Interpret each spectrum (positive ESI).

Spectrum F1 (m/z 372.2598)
372.2610 | 73 = precursor; 355.1405 | 34; 355.0989 | 23; 337.1285 | 64; 337.0917 | 31; 327.2015 | 800 = C14H31O8+ (loss of C2H7N); 319.1180 | 38; 309.1335 | 21; 291.1229 | 27; 283.1751 | 65 = C12H27O7+ (loss of C4H11NO); 273.1125 | 26; 239.1492 | 65 = C10H23O6+ (loss of C6H15NO2); 221.1384 | 53; 195.1229 | 26; 177.1123 | 288 = C8H17O4+ (loss of C8H21NO4); 133.0860 | 957 = C6H13O3+; 89.0599 | 1000 = C4H9O2+; 87.0442 | 34
C16H38NO8+; most likely C16H34O8 as [M+NH4]+. No structure assigned. Estimated probability 0.96. It comes off at 3.3 min.
Structure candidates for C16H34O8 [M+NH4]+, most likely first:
  CCOCCOCCOCCOCCOCCOCCOCCO 0.20
  other 0.80

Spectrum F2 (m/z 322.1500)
305.1487 | 50; 305.1135 | 61; 304.1215 | 96; 286.1680 | 72; 276.1253 | 52; 162.0764 | 553 = C6H12NO4+ (loss of C7H12O4); 144.0658 | 197 = C6H10NO3+ (loss of C7H14O5); 134.0813 | 182 = C5H12NO3+ (loss of C8H12O5); 129.0548 | 46 = C6H9O3+ (loss of C7H15NO5); 122.0812 | 50 = C4H12NO3+; 114.0551 | 176 = C5H8NO2+; 111.0443 | 113 = C6H7O2+; 110.0602 | 45 = C6H8NO+; 104.0707 | 286 = C4H10NO2+; 98.0601 | 122 = C5H8NO+; 88.0395 | 1000 = C3H6NO2+; 83.0493 | 48 = C5H7O+; 76.0397 | 129 = C2H6NO2+
C13H24NO8+; most likely C13H23NO8 as [M+H]+. No structure assigned. Estimated probability 0.95. It comes off at 2.8 min.

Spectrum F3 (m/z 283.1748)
266.1025 | 29; 265.1536 | 22; 265.1188 | 41; 238.1079 | 24; 220.0973 | 23; 194.1174 | 28; 177.1125 | 82 = C8H17O4+ (piece *CCOCCOCCOCCO); 176.1073 | 20; 133.0861 | 436 = C6H13O3+ (piece *CCOCCOCCO); 89.0599 | 1000 = C4H9O2+ (piece *CCOCCO); 87.0443 | 20 = C4H7O2+ (loss of C8H20O5)
[M+H]+, C12H26O7, O(CCOCCOCCO)CCOCCOCCO, Hexaethylene glycol [level 2]. (Organic oxygen compounds > Organooxygen compounds). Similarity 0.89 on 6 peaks. It comes off at 2.8 min.

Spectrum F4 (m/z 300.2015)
283.1751 | 569 = C12H27O7+ (loss of NH3); 283.1303 | 37; 282.1725 | 21; 282.1393 | 22; 282.1009 | 31; 265.1112 | 22; 240.1596 | 43; 239.1498 | 35; 236.0911 | 24; 195.1239 | 38; 177.1123 | 224; 146.0813 | 27; 144.0660 | 21; 133.0860 | 713 = C6H13O3+ (piece *CCOCCOCCO); 116.0707 | 141; 89.0598 | 1000 = C4H9O2+ (piece *CCOCCO); 87.0443 | 28
Hexaethylene glycol, OCCOCCOCCOCCOCCOCCO; C12H26O7, [M+NH4]+. No standard was run. Estimated probability 0.94. It comes off at 3.0 min.
Structure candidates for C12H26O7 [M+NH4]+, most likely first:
  Hexaethylene glycol, OCCOCCOCCOCCOCCOCCO 0.94
  other 0.06

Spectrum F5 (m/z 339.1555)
339.1561 | 1000 = precursor; 322.1307 | 141; 321.1438 | 376 = C16H21N2O5+ (loss of H2O); 321.1060 | 137; 307.1294 | 170 = C15H19N2O5+ (loss of CH4O); 304.1198 | 51; 303.1325 | 126; 293.1445 | 75; 293.1089 | 80; 289.1169 | 80; 279.1334 | 57 = C14H19N2O4+ (loss of C2H4O2); 276.1237 | 62 = C15H18NO4+ (loss of CH5NO2); 275.1342 | 59; 275.0969 | 51; 261.1215 | 70; 229.0853 | 55 = C14H13O3+ (loss of C2H10N2O3); 201.0906 | 58 = C13H13O2+ (loss of C3H10N2O4); 145.1014 | 53 = C11H13+ (loss of C5H10N2O6)
Composition C16H23N2O6+; not identified further. Estimated probability 0.94. It comes off at 3.1 min.
Structure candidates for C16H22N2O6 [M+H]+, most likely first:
  Pyriferine b, C=C1CCC(OC)C(=O)C1=C(O)C1(C)NC(=O)CCC(N)C(=O)O1 0.13
  other 0.87

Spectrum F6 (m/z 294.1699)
294.1700 | 1000 = precursor; 277.1530 | 9; 277.1184 | 24; 276.1598 | 52 = C16H22NO3+ (loss of H2O); 276.1237 | 47; 276.0882 | 10; 262.0354 | 11; 249.1239 | 13; 248.1659 | 23; 248.1267 | 15; 230.1540 | 24 = C15H20NO+ (loss of CH2O2 + H2O); 230.0817 | 10; 216.1033 | 10; 179.1073 | 12 = C11H15O2+ (loss of C5H9NO2); 160.0972 | 10 = C7H14NO3+ (loss of C9H10O); 129.0549 | 19 = C6H9O3+ (loss of C10H15NO); 104.0707 | 12 = C4H10NO2+ (loss of C12H14O2); 96.0809 | 25 = C6H10N+ (loss of C10H14O4)
Composition C16H24NO4+; not identified further. Estimated probability 0.97. It comes off at 2.8 min.

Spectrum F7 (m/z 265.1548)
265.1556 | 1000 = precursor; 248.1277 | 33 = C14H18NO3+ (loss of NH3); 248.0907 | 16; 247.1443 | 394 = C14H19N2O2+ (loss of H2O); 247.1094 | 124; 233.1290 | 26 = C13H17N2O2+ (loss of CH4O); 233.0927 | 20; 229.1358 | 26; 220.0980 | 22 = C12H14NO3+ (loss of C2H7N); 219.1498 | 108 = C13H19N2O+ (loss of CH2O2); 219.1141 | 24; 206.1173 | 19 = C12H16NO2+ (loss of C2H5NO); 203.1552 | 18 = C13H19N2+ (loss of CH2O3); 203.1190 | 30 = C12H15N2O+ (loss of C2H6O2); 202.0862 | 15; 174.0912 | 26 = C11H12NO+ (loss of C3H9NO2); 120.0809 | 225 = C8H10N+ (loss of C6H11NO3); 109.0649 | 14
C14H21N2O3+; most likely C14H20N2O3 as [M+H]+. No structure assigned. Likely class: Carboxylic acids and derivatives. Estimated probability 0.98. It comes off at 3.0 min.

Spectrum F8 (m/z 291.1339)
291.1338 | 597 = precursor; 274.1070 | 42 = C15H16NO4+ (loss of NH3); 273.1598 | 57; 273.1223 | 71; 273.0864 | 50; 259.1080 | 127 = C14H15N2O3+ (loss of CH4O); 245.1302 | 44; 231.1136 | 133 = C13H15N2O2+ (loss of C2H4O2); 188.0708 | 1000 = C11H10NO2+ (loss of C4H9NO2); 187.0869 | 62 = C11H11N2O+ (loss of C4H8O3); 160.0608 | 106 = C6H10NO4+ (loss of C9H9N); 146.0601 | 508 = C9H8NO+ (loss of C6H11NO3); 144.0809 | 73 = C10H10N+ (loss of C5H9NO4); 132.0807 | 42 = C9H10N+ (loss of C6H9NO4); 132.0658 | 46 = C5H10NO3+ (loss of C10H9NO); 118.0651 | 53 = C8H8N+ (loss of C7H11NO4); 104.0706 | 38; 75.0443 | 124 = C3H7O2+
Composition C15H19N2O4+; not identified further. Estimated probability 1.00. It comes off at 3.2 min.

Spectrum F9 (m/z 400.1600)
400.1548 | 228; 383.1368 | 633; 383.0963 | 220; 382.1537 | 305; 365.1240 | 1000 = C18H21O8+ (loss of H2O + NH3); 365.0856 | 358; 347.1133 | 726 = C18H19O7+ (loss of 2 H2O + NH3); 337.1291 | 428 = C17H21O7+ (loss of CH5NO2); 329.1019 | 244 = C18H17O6+ (loss of H9NO3); 319.1180 | 665 = C17H19O6+ (loss of CH7NO3); 319.0808 | 276 = C16H15O7+ (loss of C2H11NO2); 301.1067 | 434 = C17H17O5+ (loss of CH9NO4); 273.1122 | 327 = C16H17O4+ (loss of C2H9NO5); 257.1184 | 200 = C16H17O3+ (loss of C2H9NO6); 164.1438 | 205 = C11H18N+; 127.0392 | 296 = C6H7O3+; 111.0445 | 313 = C6H7O2+; 99.0441 | 346 = C5H7O2+
Composition C18H26NO9+; not identified further. Estimated probability 1.00. It comes off at 3.1 min.

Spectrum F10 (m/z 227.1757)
227.1756 | 422 = precursor; 209.1650 | 313 = C12H21N2O+ (loss of H2O); 100.1121 | 1000 = C6H14N+ (loss of C6H9NO2); 83.0857 | 43 = C6H11+ (loss of C6H12N2O2)
Composition C12H23N2O2+; not identified further. Estimated probability 1.00. It comes off at 2.8 min.

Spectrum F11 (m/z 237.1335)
219.1505 | 21; 205.1077 | 66 = C9H17O5+ (loss of CH4O); 133.0860 | 39; 131.0704 | 57 = C6H11O3+ (loss of C4H10O3); 117.0547 | 66 = C5H9O3+ (loss of C5H12O3); 99.0442 | 1000 = C5H7O2+ (loss of C5H14O4); 89.0598 | 123 = C4H9O2+ (loss of C6H12O4); 88.0217 | 24; 87.0442 | 233 = C4H7O2+ (loss of C6H14O4)
C10H21O6+; most likely C10H20O6 as [M+H]+. No structure assigned. Estimated probability 0.99. It comes off at 3.3 min.
Structure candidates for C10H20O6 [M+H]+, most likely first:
  methyl 3-[2-[2-(2-hydroxyethoxy)ethoxy]ethoxy]propanoate, COC(=O)CCOCCOCCOCCO 0.07
  COCCOC(=O)CCOCCOCCO (in silico) 0.04
  other 0.89

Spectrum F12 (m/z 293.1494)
293.1506 | 1000 = precursor; 276.1241 | 21 = C15H18NO4+ (loss of NH3); 275.1395 | 155 = C15H19N2O3+ (loss of H2O); 275.1024 | 34; 261.1252 | 22; 249.1599 | 28 = C14H21N2O2+ (loss of CO2); 248.1288 | 19 = C14H18NO3+ (loss of CH3NO); 247.1448 | 95 = C14H19N2O2+ (loss of CH2O2); 247.1103 | 18; 231.1501 | 41 = C14H19N2O+ (loss of CH2O3); 229.1338 | 16 = C14H17N2O+ (loss of CH2O2 + H2O); 206.1179 | 310 = C12H16NO2+ (loss of C3H5NO2); 176.0921 | 17 = C7H14NO4+ (loss of C8H7N); 137.0599 | 18 = C8H9O2+ (loss of C7H12N2O2); 124.0760 | 18 = C7H10NO+ (loss of C8H11NO3); 122.0602 | 21 = C7H8NO+ (loss of C8H13NO3); 110.0604 | 15 = C6H8NO+ (loss of C9H13NO3); 102.0551 | 30 = C4H8NO2+ (loss of C11H13NO2)
Composition C15H21N2O4+; not identified further. Estimated probability 0.99. It comes off at 2.9 min.

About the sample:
Source given for the study: environmental samples
Instrument: Q Exactive
Setting: coral reef, Moorea
Extract: solid-phase extraction (PPL)
Material: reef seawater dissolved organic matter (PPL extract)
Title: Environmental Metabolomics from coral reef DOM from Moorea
